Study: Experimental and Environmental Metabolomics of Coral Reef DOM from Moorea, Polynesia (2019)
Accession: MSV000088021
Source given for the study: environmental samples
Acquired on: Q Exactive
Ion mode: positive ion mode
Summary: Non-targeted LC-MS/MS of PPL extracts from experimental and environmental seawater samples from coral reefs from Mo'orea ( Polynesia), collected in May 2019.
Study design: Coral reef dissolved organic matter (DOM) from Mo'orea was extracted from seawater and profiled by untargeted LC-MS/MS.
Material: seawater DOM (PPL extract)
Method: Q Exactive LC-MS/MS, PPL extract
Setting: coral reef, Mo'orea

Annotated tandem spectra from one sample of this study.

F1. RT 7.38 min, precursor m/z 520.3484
87.0443 43 C4H7O2+
89.0599 100 C4H9O2+
131.0705 34 C6H11O3+
133.0650 28 C9H9O+
133.0861 66 C6H13O3+
135.0807 23 C9H11O+
173.0964 28 C12H13O+
189.1276 28 C13H17O+
233.1539 23 C15H21O2+
427.2697 44 C23H39O7+ loss of C3H11NO2
-> Likely formula C26H46O9 ([M+NH4]+, ion C26H50NO9+).

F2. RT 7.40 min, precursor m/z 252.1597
117.1281 54 C7H17O+
118.0766 15
149.0599 100 C9H9O2+
158.1539 7
179.0705 27 C10H11O3+ loss of C4H11N
190.1802 7
220.1336 99 C13H18NO2+ loss of CH4O
234.1977 19
235.1335 6 C14H19O3+ loss of NH3
-> The ion is C14H22NO3+.

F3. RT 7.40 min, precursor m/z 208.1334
100.0756 11 C5H10NO+
135.0440 85 C8H7O2+ loss of C4H11N
208.1332 100 C12H18NO2+ precursor
-> The ion is C12H18NO2+. Class: Benzene and substituted derivatives.

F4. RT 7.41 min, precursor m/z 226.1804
81.0701 35 C6H9+
83.0857 29 C6H11+
95.0856 29 C7H11+
97.1012 21 C7H13+
107.0856 25 C8H11+
121.1012 22 C9H13+
163.1483 42 C12H19+ loss of CH5NO2
180.1748 84 C12H22N+ loss of CH2O2
208.1697 18 C13H22NO+ loss of H2O
226.1802 100 C13H24NO2+ precursor
-> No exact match. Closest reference: Brassylic acid, O=C(O)CCCCCCCCCCCC(=O)O ([M+H-H2O]+ 227.1642), shifted by -0.9840 (+HN -O). Ion formula C13H24NO2+. Suggests O replaced by NH (such as acid to amide). The formula is firmer than the structure.

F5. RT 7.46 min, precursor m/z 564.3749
87.0442 47 C4H7O2+
89.0599 100 C4H9O2+
131.0704 23 C6H11O3+
133.0650 31 C9H9O+
133.0860 72 C6H13O3+
173.0963 23 C12H13O+
175.0969 22 C8H15O4+
189.1276 25 C13H17O+
233.1539 22 C15H21O2+
471.2959 25 C25H43O8+ loss of C3H11NO2
-> Likely formula C28H50O10 ([M+NH4]+, ion C28H54NO10+).

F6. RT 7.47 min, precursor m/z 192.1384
91.0541 4 C7H7+ (*c1cccc(C)c1)
100.0756 18 C5H10NO+ (*C(=O)N(CC)CC)
119.0491 84 C8H7O+ (*C(=O)c1cccc(C)c1)
192.1382 100 C12H18NO+ precursor
-> DEET, CCN(CC)C(=O)c1cccc(C)c1; C12H17NO, [M+H]+. No standard was run.
Structure candidates for C12H17NO [M+H]+, most likely first: 94% DEET, CCN(CC)C(=O)c1cccc(C)c1; 6% other

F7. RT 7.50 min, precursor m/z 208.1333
100.0758 10 C5H10NO+
135.0441 77 C8H7O2+ loss of C4H11N
208.1333 100 C12H18NO2+ precursor
-> The ion is C12H18NO2+.

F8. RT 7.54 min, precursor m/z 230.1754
107.0856 8 C8H11+
130.1228 18 C7H16NO+
135.1169 35 C10H15+ loss of C2H9NO3
152.1436 16 C10H18N+ loss of C2H6O3
153.1276 23 C10H17O+ loss of C2H7NO2
163.1119 7 C11H15O+ loss of CH9NO2
170.1541 7 C10H20NO+ loss of C2H4O2
180.1384 9 C11H18NO+ loss of CH6O2
195.1382 16 C12H19O2+ loss of H2O + NH3
198.1490 100 C11H20NO2+ loss of CH4O
-> The ion is C12H24NO3+.

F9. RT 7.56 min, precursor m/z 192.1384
100.0758 15 C5H10NO+ (*C(=O)N(CC)CC)
119.0493 74 C8H7O+ (*C(=O)c1cccc(C)c1)
192.1384 100 C12H18NO+ precursor
-> DEET, CCN(CC)C(=O)c1cccc(C)c1; C12H17NO, [M+H]+. No standard was run.
Structure candidates for C12H17NO [M+H]+, most likely first: 94% DEET, CCN(CC)C(=O)c1cccc(C)c1; 6% other

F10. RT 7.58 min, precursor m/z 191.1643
85.1014 97 C6H13+
89.0598 100 C4H9O2+
107.0704 38 C4H11O3+ loss of C6H12
117.0547 5
145.1014 5
173.0963 22
173.1457 8
-> Likely formula C10H22O3 ([M+H]+, ion C10H23O3+).
Structure candidates for C10H22O3 [M+H]+, most likely first: 29% 2-[2-(Hexyloxy)ethoxy]ethanol, CCCCCCOCCOCCO; 4% 2-[2-(3-methylpentoxy)ethoxy]ethanol, CCC(C)CCOCCOCCO; 67% other

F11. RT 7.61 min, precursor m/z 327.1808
97.0649 33 C6H9O+
115.1125 9 C7H15O+
130.1315 8
193.0860 9 C11H13O3+
207.1017 11 C12H15O3+
235.0966 9
263.1644 100 C16H23O3+ loss of CH2O2 + H2O
291.1593 30 C17H23O4+ loss of 2 H2O
309.1699 39 C17H25O5+ loss of H2O
327.1804 22 C17H27O6+ precursor
-> The ion is C17H27O6+.

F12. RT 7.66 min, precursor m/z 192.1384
100.0758 13 C5H10NO+ (*C(=O)N(CC)CC)
119.0493 82 C8H7O+ (*C(=O)c1cccc(C)c1)
192.1384 100 C12H18NO+ precursor
-> DEET, CCN(CC)C(=O)c1cccc(C)c1; C12H17NO, [M+H]+. No standard was run.
Structure candidates for C12H17NO [M+H]+, most likely first: 94% DEET, CCN(CC)C(=O)c1cccc(C)c1; 6% other

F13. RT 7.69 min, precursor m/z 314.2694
109.1013 4 C8H13+
142.1592 100 C9H20N+
154.1228 16 C9H16NO+
172.1334 38 C9H18NO2+
-> The ion is C18H36NO3+.

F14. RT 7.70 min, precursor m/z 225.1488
95.0856 36 C7H11+
107.0857 49 C8H11+
109.1013 40 C8H13+
119.0857 42 C9H11+
121.1013 100 C9H13+
147.1170 39 C11H15+ loss of C2H6O3
149.0600 35
149.0963 38 C10H13O+ loss of C3H8O2
165.1276 61 C11H17O+ loss of C2H4O2
207.1381 76 C13H19O2+ loss of H2O
-> Likely formula C13H20O3 ([M+H]+, ion C13H21O3+).

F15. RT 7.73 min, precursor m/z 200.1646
81.0701 100 C6H9+
85.0649 46 C5H9O+
95.0856 95 C7H11+
105.0699 13 C8H9+ loss of C3H13NO2
119.0856 14 C9H11+ loss of C2H11NO2
123.1168 15 C9H15+ loss of C2H7NO2
147.1169 52 C11H15+ loss of 2 H2O + NH3
165.1275 35 C11H17O+ loss of H2O + NH3
183.1381 19 C11H19O2+ loss of NH3
200.1646 13 C11H22NO2+ precursor
-> The ion is C11H22NO2+.

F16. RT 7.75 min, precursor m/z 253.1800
105.0336 100 C7H5O+
119.0856 34 C9H11+
131.0704 54 C6H11O3+
157.1014 34 C12H13+ loss of C3H12O3
159.1170 86 C12H15+ loss of C3H10O3
163.0755 38
173.1326 83 C13H17+ loss of C2H8O3
199.1482 49 C15H19+ loss of 3 H2O
217.1589 47 C15H21O+ loss of 2 H2O
235.1697 35 C15H23O2+ loss of H2O
-> Likely formula C15H24O3 ([M+H]+, ion C15H25O3+).

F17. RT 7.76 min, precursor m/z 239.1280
95.0491 7 C6H7O+
105.0335 100 C7H5O+
117.0546 35 C5H9O3+
149.0597 68 C9H9O2+ loss of C4H10O2
163.0753 17 C10H11O2+ loss of C3H8O2
-> Likely formula C13H18O4 ([M+H]+, ion C13H19O4+).

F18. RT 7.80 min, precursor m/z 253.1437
105.0336 59 C7H5O+
119.0856 39 C9H11+
133.1012 37 C10H13+
147.1169 35 C11H15+
157.1013 37 C12H13+ loss of C2H8O4
159.1170 100 C12H15+ loss of C2H6O4
173.1326 87 C13H17+ loss of CH4O4
199.1481 55
217.1589 55
235.1696 42
-> Likely formula C14H20O4 ([M+H]+, ion C14H21O4+).

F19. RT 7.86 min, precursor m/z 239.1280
91.0543 9 C7H7+
95.0492 7 C6H7O+
105.0336 100 C7H5O+
117.0547 10 C5H9O3+
119.0857 18 C9H11+
121.1012 5 C9H13+
123.0806 5 C8H11O+
149.0599 24 C9H9O2+ loss of C4H10O2
163.0756 67 C10H11O2+ loss of C3H8O2
221.1538 7
-> Likely formula C13H18O4 ([M+H]+, ion C13H19O4+).

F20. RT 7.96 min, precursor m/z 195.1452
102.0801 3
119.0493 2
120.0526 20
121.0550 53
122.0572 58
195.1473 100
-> Unknown.

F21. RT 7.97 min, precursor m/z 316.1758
87.0444 9 C4H7O2+
93.0701 8 C7H9+
117.0547 100 C5H9O3+
121.0648 29 C8H9O+
158.1178 10 C8H16NO2+
159.1217 11
160.1228 10
165.0913 19 C10H13O2+
280.2644 7
298.2729 10
-> Likely formula C15H22O6 ([M+NH4]+, ion C15H26NO6+).
Structure candidates for C15H22O6 [M+NH4]+, most likely first: 43% methyl 2-[2-[2-(2-phenoxyethoxy)ethoxy]ethoxy]acetate, COC(=O)COCCOCCOCCOc1ccccc1; 57% other

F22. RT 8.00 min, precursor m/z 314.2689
95.0856 14 C7H11+
97.1014 8 C7H13+
140.1072 35 C8H14NO+
158.1178 100 C8H16NO2+
296.2376 12
-> The ion is C18H36NO3+.

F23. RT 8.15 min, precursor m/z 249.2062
107.0856 15 C8H11+
115.1119 62 C7H15O+
117.0912 100 C6H13O2+
119.0856 15 C9H11+
149.0600 46
173.1539 31 C10H21O2+ loss of C3H8O2
187.1338 14 C10H19O3+ loss of C3H10O
189.0913 20
189.1274 14
231.1378 24
-> Likely formula C13H28O4 ([M+H]+, ion C13H29O4+). Class: Organooxygen compounds.

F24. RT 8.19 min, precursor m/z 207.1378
119.0858 10 C9H11+ loss of C4H8O2
133.1013 20 C10H13+ loss of C3H6O2
147.1171 10 C11H15+ loss of C2H4O2
149.0964 12 C10H13O+ loss of C3H6O
161.0963 61 C11H13O+ loss of C2H6O
161.1326 13 C12H17+ loss of CH2O2
163.0949 11
171.1171 20 C13H15+ loss of 2 H2O
189.1275 100 C13H17O+ loss of H2O
207.1385 29 C13H19O2+ precursor
-> Likely formula C13H18O2 ([M+H]+, ion C13H19O2+).

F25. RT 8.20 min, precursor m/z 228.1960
81.0701 42 C6H9+
83.0857 35 C6H11+
95.0856 100 C7H11+
97.1013 27 C7H13+
109.1013 60 C8H13+
119.0856 17 C9H11+
133.1013 20 C10H13+ loss of C3H13NO2
155.0072 59
175.1482 61 C13H19+ loss of 2 H2O + NH3
193.1588 27 C13H21O+ loss of H2O + NH3
-> The ion is C13H26NO2+.

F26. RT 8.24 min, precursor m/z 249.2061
97.1013 16 C7H13+
115.1119 100 C7H15O+
117.0911 62 C6H13O2+
173.1538 65 C10H21O2+ loss of C3H8O2
231.1744 5
249.2068 6 C13H29O4+ precursor
-> Likely formula C13H28O4 ([M+H]+, ion C13H29O4+). Class: Organooxygen compounds.
Structure candidates for C13H28O4 [M+H]+, most likely first: 30% Tri(propylene glycol) butyl ether, CCCCOCC(C)OCC(C)OCC(C)O; 8% 2-[2-(2-butoxypropoxy)propoxy]propan-1-ol, CCCCOC(C)COC(C)COC(C)CO; 4% 1-[1-(2-butoxypropoxy)propan-2-yloxy]propan-2-ol, CCCCOC(C)COCC(C)OCC(C)O; 58% other

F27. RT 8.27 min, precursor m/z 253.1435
109.0649 12 C7H9O+
127.0754 15 C7H11O2+
151.0755 12 C9H11O2+
169.0860 11 C9H13O3+ loss of C5H8O
179.0704 25 C10H11O3+ loss of C4H10O
197.0809 65 C10H13O4+ loss of C4H8
206.1177 14
207.1381 96 C13H19O2+ loss of CH2O2
235.1330 10 C14H19O3+ loss of H2O
253.1436 100 C14H21O4+ precursor
-> Likely formula C14H20O4 ([M+H]+, ion C14H21O4+).

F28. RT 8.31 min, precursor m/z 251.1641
83.0857 34 C6H11+
99.0441 38
147.1169 17 C11H15+
175.1119 32 C12H15O+ loss of C3H8O2
191.1432 16 C13H19O+ loss of C2H4O2
205.1588 17 C14H21O+ loss of CH2O2
209.0965 16
215.1432 19 C15H19O+ loss of 2 H2O
233.1537 32 C15H21O2+ loss of H2O
251.1654 100 C15H23O3+ precursor
-> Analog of parthenolide (C=C1C(=O)OC2C1CCC(C)=CCCC1(C)OC21); mass difference +2.0157, +H2. So [M+H]+ of C15H22O3. Treat the relationship as a lead only.

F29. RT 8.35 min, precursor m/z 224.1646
138.0914 8 C8H12NO+ loss of C5H10O
152.1071 4 C9H14NO+ loss of C4H8O
163.0994 3
164.1070 22 C10H14NO+ loss of C3H8O
178.1223 5 C11H16NO+ loss of C2H6O
206.1541 71 C13H20NO+ loss of H2O
224.1647 100 C13H22NO2+ precursor
-> The ion is C13H22NO2+.

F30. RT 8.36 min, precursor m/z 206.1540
100.0758 30 C5H10NO+
105.0699 5 C8H9+
133.0649 42 C9H9O+ loss of C4H11N
206.1541 100 C13H20NO+ precursor
-> Likely formula C13H19NO ([M+H]+, ion C13H20NO+).
